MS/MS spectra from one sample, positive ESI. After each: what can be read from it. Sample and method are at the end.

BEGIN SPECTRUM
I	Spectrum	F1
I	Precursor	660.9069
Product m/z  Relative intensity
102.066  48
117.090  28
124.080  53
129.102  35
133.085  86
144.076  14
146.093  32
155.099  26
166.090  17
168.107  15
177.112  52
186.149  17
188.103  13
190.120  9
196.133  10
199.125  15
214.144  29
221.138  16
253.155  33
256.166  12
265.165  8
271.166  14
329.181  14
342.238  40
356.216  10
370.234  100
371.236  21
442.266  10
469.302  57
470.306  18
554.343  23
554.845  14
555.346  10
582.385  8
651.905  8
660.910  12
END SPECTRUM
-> No confident match or formula. RT = 563 s

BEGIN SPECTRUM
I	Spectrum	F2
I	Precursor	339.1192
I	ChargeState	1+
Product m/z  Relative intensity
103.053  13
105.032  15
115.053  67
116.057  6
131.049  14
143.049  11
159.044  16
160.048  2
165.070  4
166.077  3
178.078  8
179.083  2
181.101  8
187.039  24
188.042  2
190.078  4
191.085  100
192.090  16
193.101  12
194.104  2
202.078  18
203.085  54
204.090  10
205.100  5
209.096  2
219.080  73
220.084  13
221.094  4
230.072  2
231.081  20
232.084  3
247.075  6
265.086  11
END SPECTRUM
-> C20H19O5+; most likely C20H18O5 as [M+H]+. No structure assigned. RT = 569 s.
Assigned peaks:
- 265.086 = C17H13O3+ loss of C3H6O2
- 247.075 = C17H11O2+ loss of C3H8O3
- 231.081 = C17H11O+
- 221.094 = C16H13O+
- 219.080 = C16H11O+
- 205.100 = C16H13+
- 203.085 = C16H11+
- 193.101 = C15H13+
- 191.085 = C15H11+
- 187.039 = C11H7O3+
- 181.101 = C14H13+
- 165.070 = C13H9+
- 159.044 = C10H7O2+
- 143.049 = C10H7O+
- 131.049 = C9H7O+
- 115.053 = C9H7+
- 105.032 = C7H5O+
- 103.053 = C8H7+

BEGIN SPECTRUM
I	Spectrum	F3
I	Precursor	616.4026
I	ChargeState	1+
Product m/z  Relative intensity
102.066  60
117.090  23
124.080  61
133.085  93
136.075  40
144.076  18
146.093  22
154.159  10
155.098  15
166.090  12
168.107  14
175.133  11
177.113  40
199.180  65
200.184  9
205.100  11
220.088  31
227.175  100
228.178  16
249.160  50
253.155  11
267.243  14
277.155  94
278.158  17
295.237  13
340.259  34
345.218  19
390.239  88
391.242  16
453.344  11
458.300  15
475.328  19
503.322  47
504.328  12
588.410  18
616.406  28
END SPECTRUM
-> C33H54N5O6+; most likely C33H53N5O6 as [M+H]+. No structure assigned. Class: Carboxylic acids and derivatives. RT = 579 s.
Assigned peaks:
- 616.406 = precursor
- 588.410 = C32H54N5O5+ loss of CO
- 390.239 = C21H32N3O4+
- 345.218 = C20H29N2O3+
- 267.243 = C16H31N2O+
- 227.175 = C12H23N2O2+
- 205.100 = C16H13+
- 199.180 = C11H23N2O+
- 175.133 = C9H19O3+
- 154.159 = C10H20N+
- 144.076 = C5H10N3O2+
- 136.075 = C8H10NO+
- 117.090 = C6H13O2+
- 102.066 = C3H8N3O+

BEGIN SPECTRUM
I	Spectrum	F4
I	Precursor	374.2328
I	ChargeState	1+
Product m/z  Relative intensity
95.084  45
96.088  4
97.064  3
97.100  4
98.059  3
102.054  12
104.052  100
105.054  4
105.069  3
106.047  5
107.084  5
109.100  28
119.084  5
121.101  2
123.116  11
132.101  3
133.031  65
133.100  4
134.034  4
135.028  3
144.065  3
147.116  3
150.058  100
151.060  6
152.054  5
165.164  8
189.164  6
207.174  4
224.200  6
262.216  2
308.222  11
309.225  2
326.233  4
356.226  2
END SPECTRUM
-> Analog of 3-hydroxytetradecanoyl cysteine (CCCCCCCCCCCC(O)CC(=O)NC(CS)C(=O)O); mass difference +26.0157, +C2H2. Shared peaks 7, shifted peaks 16. That gives C19H35NO4S ([M+H]+). Probably C2H2 more (two carbons and a double bond); the site is not known. Treat the relationship as a lead only. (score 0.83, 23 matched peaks). RT = 584 s.
Assigned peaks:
- 356.226 = C19H34NO3S+ loss of H2O
- 326.233 = C18H32NO4+ loss of CH4S
- 224.200 = C14H26NO+
- 207.174 = C14H23O+
- 150.058 = C5H12NO2S+
- 147.116 = C11H15+
- 144.065 = C6H10NO3+
- 133.100 = C10H13+
- 133.031 = C5H9O2S+
- 123.116 = C9H15+
- 121.101 = C9H13+
- 119.084 = C9H11+
- 109.100 = C8H13+
- 107.084 = C8H11+
- 105.069 = C8H9+
- 104.052 = C4H10NS+
- 102.054 = C4H8NO2+
- 98.059 = C5H8NO+
- 97.100 = C7H13+
- 97.064 = C6H9O+
- 95.084 = C7H11+

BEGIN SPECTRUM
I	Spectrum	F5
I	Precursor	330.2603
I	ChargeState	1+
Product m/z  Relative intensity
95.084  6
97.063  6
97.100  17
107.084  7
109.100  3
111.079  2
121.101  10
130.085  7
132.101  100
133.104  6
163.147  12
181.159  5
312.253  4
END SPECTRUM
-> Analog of 3-hydroxy-C12 homoserine lactone (CCCCCCCCCC(O)CC(=O)NC1CCOC1=O); mass difference +30.0470, +C2H6. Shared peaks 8, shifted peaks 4. Ion C18H36NO4+, neutral C18H35NO4. Treat the relationship as a lead only. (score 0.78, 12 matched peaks). RT = 585 s.
Assigned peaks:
- 312.253 = C18H34NO3+ loss of H2O
- 181.159 = C12H21O+
- 163.147 = C12H19+
- 132.101 = C6H14NO2+
- 121.101 = C9H13+
- 111.079 = C7H11O+
- 109.100 = C8H13+
- 107.084 = C8H11+
- 97.100 = C7H13+
- 97.063 = C6H9O+
- 95.084 = C7H11+

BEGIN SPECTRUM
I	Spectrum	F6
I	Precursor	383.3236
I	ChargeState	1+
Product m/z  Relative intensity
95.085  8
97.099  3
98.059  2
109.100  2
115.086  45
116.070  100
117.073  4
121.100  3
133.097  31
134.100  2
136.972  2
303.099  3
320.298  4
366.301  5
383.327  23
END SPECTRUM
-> C22H43N2O3+; most likely C22H42N2O3 as [M+H]+. No structure assigned. Class: Carboxylic acids and derivatives. RT = 593 s.
Assigned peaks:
- 383.327 = precursor
- 366.301 = C22H40NO3+ loss of NH3
- 133.097 = C5H13N2O2+
- 116.070 = C5H10NO2+
- 115.086 = C5H11N2O+
- 95.085 = C7H11+

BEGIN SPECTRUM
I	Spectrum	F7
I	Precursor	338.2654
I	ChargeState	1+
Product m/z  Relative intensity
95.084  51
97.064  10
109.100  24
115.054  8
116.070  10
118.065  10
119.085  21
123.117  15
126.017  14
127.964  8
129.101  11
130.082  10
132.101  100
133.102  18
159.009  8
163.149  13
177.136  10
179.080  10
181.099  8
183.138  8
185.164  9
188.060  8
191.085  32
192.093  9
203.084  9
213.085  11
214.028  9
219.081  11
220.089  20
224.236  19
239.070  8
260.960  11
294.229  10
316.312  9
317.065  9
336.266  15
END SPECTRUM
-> The ion is C20H36NO3+. RT = 617 s.
Assigned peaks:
- 224.236 = C15H30N+
- 183.138 = C11H19O2+
- 181.099 = C14H13+
- 132.101 = C6H14NO2+
- 126.017 = C5H4NO3+
- 123.117 = C9H15+
- 119.085 = C9H11+
- 118.065 = C8H8N+
- 116.070 = C5H10NO2+
- 115.054 = C9H7+
- 109.100 = C8H13+
- 97.064 = C6H9O+
- 95.084 = C7H11+

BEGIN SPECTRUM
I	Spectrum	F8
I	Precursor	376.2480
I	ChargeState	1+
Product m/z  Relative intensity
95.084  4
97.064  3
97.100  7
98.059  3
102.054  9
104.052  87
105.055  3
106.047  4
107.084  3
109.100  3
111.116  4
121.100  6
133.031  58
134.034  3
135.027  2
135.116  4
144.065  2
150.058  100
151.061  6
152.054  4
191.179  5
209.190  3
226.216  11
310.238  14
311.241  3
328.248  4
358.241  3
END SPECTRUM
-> C19H38NO4S+; most likely C19H37NO4S as [M+H]+. No structure assigned. Class: Carboxylic acids and derivatives. RT = 627 s.
Assigned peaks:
- 310.238 = C18H32NO3+ loss of CH6OS
- 226.216 = C14H28NO+
- 191.179 = C14H23+
- 150.058 = C5H12NO2S+
- 135.116 = C10H15+
- 133.031 = C5H9O2S+
- 121.100 = C9H13+
- 111.116 = C8H15+
- 104.052 = C4H10NS+
- 102.054 = C4H8NO2+
- 97.100 = C7H13+
Structure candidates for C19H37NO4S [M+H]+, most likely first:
- 3-hydroxytetradecanoyl methionine, CCCCCCCCCCCC(O)CC(=O)NC(CCSC)C(=O)O (in silico), p=21%
- other, p=79%

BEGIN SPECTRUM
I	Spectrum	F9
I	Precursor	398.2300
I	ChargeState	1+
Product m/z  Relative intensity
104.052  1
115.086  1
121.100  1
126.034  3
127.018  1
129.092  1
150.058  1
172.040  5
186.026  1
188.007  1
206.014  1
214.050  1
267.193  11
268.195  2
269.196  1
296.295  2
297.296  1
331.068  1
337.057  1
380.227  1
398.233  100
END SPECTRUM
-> C19H37NNaO4S+; most likely C19H37NO4S as [M+Na]+. No structure assigned. RT = 627 s.
Assigned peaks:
- 398.233 = precursor
- 150.058 = C5H12NO2S+
- 121.100 = C9H13+
- 104.052 = C4H10NS+
Structure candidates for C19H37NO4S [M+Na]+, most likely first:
- 3-hydroxytetradecanoyl methionine, CCCCCCCCCCCC(O)CC(=O)NC(CCSC)C(=O)O (in silico), p=17%
- other, p=83%

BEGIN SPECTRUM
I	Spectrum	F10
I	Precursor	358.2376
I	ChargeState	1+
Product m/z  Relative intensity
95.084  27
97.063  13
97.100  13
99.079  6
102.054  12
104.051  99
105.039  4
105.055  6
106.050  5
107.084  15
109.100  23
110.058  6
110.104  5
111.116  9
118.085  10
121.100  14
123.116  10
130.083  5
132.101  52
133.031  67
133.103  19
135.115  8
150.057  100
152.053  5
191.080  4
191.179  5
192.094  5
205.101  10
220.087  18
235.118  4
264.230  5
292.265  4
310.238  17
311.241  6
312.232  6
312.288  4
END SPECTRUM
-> Best ion formula, uncertain: C19H36NO3S+. RT = 628 s.
Assigned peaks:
- 312.232 = C18H34NOS+ loss of CH2O2
- 310.238 = C18H32NO3+ loss of CH4S
- 292.265 = C19H34NO+ loss of H2O2S
- 264.230 = C17H30NO+ loss of C2H6O2S
- 191.179 = C14H23+
- 152.053 = C8H10NS+
- 150.057 = C5H12NO2S+
- 135.115 = C10H15+
- 133.031 = C5H9O2S+
- 132.101 = C6H14NO2+
- 123.116 = C9H15+
- 121.100 = C9H13+
- 118.085 = C5H12NO2+
- 111.116 = C8H15+
- 110.058 = C6H8NO+
- 109.100 = C8H13+
- 107.084 = C8H11+
- 106.050 = C3H8NO3+
- 104.051 = C4H10NS+
- 102.054 = C4H8NO2+
- 99.079 = C6H11O+
- 97.100 = C7H13+
- 97.063 = C6H9O+
- 95.084 = C7H11+

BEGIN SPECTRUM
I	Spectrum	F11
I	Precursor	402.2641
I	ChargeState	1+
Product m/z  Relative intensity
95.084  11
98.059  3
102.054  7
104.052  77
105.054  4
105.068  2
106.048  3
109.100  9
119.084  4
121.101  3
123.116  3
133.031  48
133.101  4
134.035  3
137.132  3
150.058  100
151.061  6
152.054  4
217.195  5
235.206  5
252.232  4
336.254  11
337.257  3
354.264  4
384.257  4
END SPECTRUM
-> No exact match. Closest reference: 3-hydroxytetradecanoyl methionine, CCCCCCCCCCCC(O)CC(=O)NC(CCSC)C(=O)O ([M+H]+ 376.2516), shifted by +26.0157 (+C2H2). 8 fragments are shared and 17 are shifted. Likely C21H39NO4S, observed as [M+H]+. Likely change: C2H2 more (two carbons and a double bond). The link is tentative. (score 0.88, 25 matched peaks). RT = 652 s.
Assigned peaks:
- 384.257 = C21H38NO3S+ loss of H2O
- 354.264 = C20H36NO4+ loss of CH4S
- 252.232 = C16H30NO+
- 235.206 = C16H27O+
- 150.058 = C5H12NO2S+
- 137.132 = C10H17+
- 133.101 = C10H13+
- 133.031 = C5H9O2S+
- 123.116 = C9H15+
- 121.101 = C9H13+
- 119.084 = C9H11+
- 109.100 = C8H13+
- 104.052 = C4H10NS+
- 102.054 = C4H8NO2+
- 98.059 = C5H8NO+
- 95.084 = C7H11+

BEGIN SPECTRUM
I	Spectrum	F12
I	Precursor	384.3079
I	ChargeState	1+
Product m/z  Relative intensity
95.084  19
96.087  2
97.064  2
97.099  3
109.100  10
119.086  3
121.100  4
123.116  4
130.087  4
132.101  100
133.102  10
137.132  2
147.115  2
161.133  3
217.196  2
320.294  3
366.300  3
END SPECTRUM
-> Best ion formula, uncertain: C22H42NO4+. RT = 676 s.
Assigned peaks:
- 132.101 = C6H14NO2+
- 123.116 = C9H15+
- 109.100 = C8H13+
- 95.084 = C7H11+

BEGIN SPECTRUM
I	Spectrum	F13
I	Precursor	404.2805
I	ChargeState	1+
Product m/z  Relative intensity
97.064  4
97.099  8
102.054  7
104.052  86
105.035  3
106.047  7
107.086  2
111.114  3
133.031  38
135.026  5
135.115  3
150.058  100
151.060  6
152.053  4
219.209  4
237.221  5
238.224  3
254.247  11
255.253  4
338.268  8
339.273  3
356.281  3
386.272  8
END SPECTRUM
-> C21H42NO4S+; most likely C21H41NO4S as [M+H]+. No structure assigned. RT = 697 s.
Assigned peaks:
- 386.272 = C21H40NO3S+ loss of H2O
- 338.268 = C20H36NO3+ loss of CH6OS
- 254.247 = C16H32NO+
- 237.221 = C16H29O+
- 150.058 = C5H12NO2S+
- 135.026 = C8H7S+
- 133.031 = C5H9O2S+
- 104.052 = C4H10NS+
- 102.054 = C4H8NO2+
- 97.099 = C7H13+
- 97.064 = C6H9O+

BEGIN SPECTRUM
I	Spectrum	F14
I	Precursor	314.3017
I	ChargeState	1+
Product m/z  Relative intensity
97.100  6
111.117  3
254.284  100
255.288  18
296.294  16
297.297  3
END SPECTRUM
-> C19H40NO2+; most likely C19H39NO2 as [M+H]+. No structure assigned. RT = 747 s.
Assigned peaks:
- 296.294 = C19H38NO+ loss of H2O
- 254.284 = C17H36N+ loss of C2H4O2
- 97.100 = C7H13+
Structure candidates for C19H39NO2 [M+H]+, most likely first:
- CCCCCCCCCCCCCCC(O)C(C)NC(C)=O (in silico), p=10%
- other, p=90%

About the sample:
Sample origin: Photorhabdus or Xenorhabdus
Acquired on: impact
Preparation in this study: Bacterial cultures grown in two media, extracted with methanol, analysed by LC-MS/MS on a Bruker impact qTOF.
Run details: method: Bruker impact qTOF LC-MS/MS; extract: methanol; material: bacterial culture extract
Data set: PhotoXeno Thai screen
